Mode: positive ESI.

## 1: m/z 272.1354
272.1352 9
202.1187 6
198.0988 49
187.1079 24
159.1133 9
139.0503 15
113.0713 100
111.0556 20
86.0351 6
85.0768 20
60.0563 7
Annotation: Likely formula C10H17N5O4 ([M+H]+, ion C10H18N5O4+). Estimated probability 0.93. Retention time: 48 s.
Assigned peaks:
85.0768 C4H9N2+
111.0556 C5H7N2O+
113.0713 C5H9N2O+
139.0503 C6H7N2O2+
159.1133 C7H15N2O2+
187.1079 C8H15N2O3+ (C2H3N3O lost)
198.0988 C7H12N5O2+ (C3H6O2 lost)
202.1187 C8H16N3O3+ (C2H2N2O lost)
272.1352 precursor

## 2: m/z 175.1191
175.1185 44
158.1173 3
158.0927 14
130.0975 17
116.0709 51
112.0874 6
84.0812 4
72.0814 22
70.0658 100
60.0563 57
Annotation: Putatively Arginine (C6H14N4O2, [M+H]+): N=C(N)NCCCC(N)C(=O)O. Retention time: 49 s.
Assigned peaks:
70.0658 C4H8N+
72.0814 C4H10N+
112.0874 C5H10N3+ (CH5NO2 lost)
116.0709 C5H10NO2+ (piece *CCCC(N)C(=O)O)
130.0975 C5H12N3O+ (CH3NO lost)
158.0927 C6H12N3O2+ (NH3 lost)
175.1185 precursor

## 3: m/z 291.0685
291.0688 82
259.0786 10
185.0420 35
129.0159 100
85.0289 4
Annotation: Likely formula C9H16O9 ([M+Na]+, ion C9H16NaO9+). Estimated probability 0.99. Retention time: 57 s.
Ranked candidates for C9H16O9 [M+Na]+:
2-(beta-mannosyl)-glyceric acid, O=C(O)C(CO)OC1OC(CO)C(O)C(O)C1O (0.16)
beta-mannosylglycerate, O=C(OC1OC(CO)C(O)C(O)C1O)C(O)CO (0.04)
not listed (0.80)
Assigned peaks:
129.0159 C3H6NaO4+
185.0420 C6H10NaO5+
291.0688 precursor

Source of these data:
Source: Stanieria cyanosphaera SAG 33.87
MS platform: Q Exactive HF
Extract: 80% methanol
Setting: shaking flask culture
Material: cell pellet
Data set: Non-targeted metabolomics with extracts of 20 cyanobacterial strains - contribution to microbeMASST
Tags: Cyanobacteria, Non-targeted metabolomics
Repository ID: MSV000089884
